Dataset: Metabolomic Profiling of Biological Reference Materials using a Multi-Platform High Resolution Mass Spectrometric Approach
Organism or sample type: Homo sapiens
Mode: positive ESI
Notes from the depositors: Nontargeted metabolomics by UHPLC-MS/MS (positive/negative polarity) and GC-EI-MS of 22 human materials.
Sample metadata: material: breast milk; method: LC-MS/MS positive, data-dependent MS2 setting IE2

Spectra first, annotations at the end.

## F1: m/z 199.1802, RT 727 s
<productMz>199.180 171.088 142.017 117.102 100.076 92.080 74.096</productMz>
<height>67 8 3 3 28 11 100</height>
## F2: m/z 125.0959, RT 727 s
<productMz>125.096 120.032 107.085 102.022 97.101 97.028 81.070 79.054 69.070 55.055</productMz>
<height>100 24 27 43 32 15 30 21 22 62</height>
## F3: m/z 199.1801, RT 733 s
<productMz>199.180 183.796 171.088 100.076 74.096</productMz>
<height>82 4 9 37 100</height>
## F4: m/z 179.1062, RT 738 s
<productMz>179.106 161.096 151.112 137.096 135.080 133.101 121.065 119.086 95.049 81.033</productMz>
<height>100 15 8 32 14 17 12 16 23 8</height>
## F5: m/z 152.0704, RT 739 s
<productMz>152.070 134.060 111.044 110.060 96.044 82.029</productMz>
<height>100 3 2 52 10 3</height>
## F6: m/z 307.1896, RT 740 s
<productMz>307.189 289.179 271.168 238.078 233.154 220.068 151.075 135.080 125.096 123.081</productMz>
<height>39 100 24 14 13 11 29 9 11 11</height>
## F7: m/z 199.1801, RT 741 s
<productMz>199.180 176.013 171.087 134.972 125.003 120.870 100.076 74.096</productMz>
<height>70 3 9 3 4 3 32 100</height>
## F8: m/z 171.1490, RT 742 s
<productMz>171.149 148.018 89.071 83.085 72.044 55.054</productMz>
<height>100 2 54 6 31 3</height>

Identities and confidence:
F1 (199.1802): Likely formula C11H22N2O ([M+H]+, ion C11H23N2O+). Class: Organic carbonic acids and derivatives.
Candidates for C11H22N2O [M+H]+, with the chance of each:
  3-cyclohexyl-1,1-diethylurea, CCN(CC)C(=O)NC1CCCCC1, p=20%
  3-(cyclopentylmethyl)-1,1-diethylurea, CCN(CC)C(=O)NCC1CCCC1, p=4%
  none of these, p=76%
Annotated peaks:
  m/z 199.180 precursor
  m/z 100.076 C5H10NO+ (C6H13N lost)
  m/z 74.096 C4H12N+
F2 (125.0959): The ion is C8H13O+.
Annotated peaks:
  m/z 125.096 precursor
  m/z 107.085 C8H11+ (H2O lost)
  m/z 97.101 C7H13+ (CO lost)
  m/z 81.070 C6H9+ (C2H4O lost)
  m/z 79.054 C6H7+ (C2H6O lost)
  m/z 69.070 C5H9+ (C3H4O lost)
  m/z 55.055 C4H7+ (C4H6O lost)
F3 (199.1801): Likely formula C11H22N2O ([M+H]+, ion C11H23N2O+). Class: Organic carbonic acids and derivatives.
Candidates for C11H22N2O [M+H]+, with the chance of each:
  3-cyclohexyl-1,1-diethylurea, CCN(CC)C(=O)NC1CCCCC1, p=20%
  3-(cyclopentylmethyl)-1,1-diethylurea, CCN(CC)C(=O)NCC1CCCC1, p=4%
  none of these, p=76%
Annotated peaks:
  m/z 199.180 precursor
  m/z 100.076 C5H10NO+ (C6H13N lost)
  m/z 74.096 C4H12N+
F4 (179.1062): The ion is C11H15O2+.
Annotated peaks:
  m/z 179.106 precursor
  m/z 161.096 C11H13O+ (H2O lost)
  m/z 151.112 C10H15O+ (CO lost)
  m/z 137.096 C9H13O+ (C2H2O lost)
  m/z 135.080 C9H11O+ (C2H4O lost)
  m/z 133.101 C10H13+ (CH2O2 lost)
  m/z 121.065 C8H9O+ (C3H6O lost)
  m/z 119.086 C9H11+ (C2H4O2 lost)
  m/z 95.049 C6H7O+ (C5H8O lost)
  m/z 81.033 C5H5O+ (C6H10O lost)
F5 (152.0704): The ion is C8H10NO2+.
Annotated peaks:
  m/z 152.070 precursor
  m/z 134.060 C8H8NO+ (H2O lost)
  m/z 110.060 C6H8NO+ (C2H2O lost)
  m/z 96.044 C5H6NO+ (C3H4O lost)
  m/z 82.029 C4H4NO+ (C4H6O lost)
F6 (307.1896): The ion is C18H27O4+.
Annotated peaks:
  m/z 307.189 precursor
  m/z 289.179 C18H25O3+ (H2O lost)
  m/z 271.168 C18H23O2+ (2 H2O lost)
  m/z 233.154 C15H21O2+ (C3H6O2 lost)
  m/z 151.075 C9H11O2+
  m/z 135.080 C9H11O+
  m/z 125.096 C8H13O+
  m/z 123.081 C8H11O+
F7 (199.1801): Likely formula C11H22N2O ([M+H]+, ion C11H23N2O+). Class: Organic carbonic acids and derivatives.
Candidates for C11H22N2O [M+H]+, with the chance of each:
  3-cyclohexyl-1,1-diethylurea, CCN(CC)C(=O)NC1CCCCC1, p=20%
  3-(cyclopentylmethyl)-1,1-diethylurea, CCN(CC)C(=O)NCC1CCCC1, p=4%
  none of these, p=76%
Annotated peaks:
  m/z 199.180 precursor
  m/z 100.076 C5H10NO+ (C6H13N lost)
  m/z 74.096 C4H12N+
F8 (171.1490): Likely formula C9H18N2O ([M+H]+, ion C9H19N2O+).
Candidates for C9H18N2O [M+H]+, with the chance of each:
  3-Cyclohexyl-1,1-dimethylurea, CN(C)C(=O)NC1CCCCC1, p=28%
  none of these, p=72%
Annotated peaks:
  m/z 171.149 precursor
  m/z 89.071 C3H9N2O+ (C6H10 lost)
  m/z 83.085 C6H11+ (C3H8N2O lost)
  m/z 72.044 C3H6NO+ (C6H13N lost)
  m/z 55.054 C4H7+
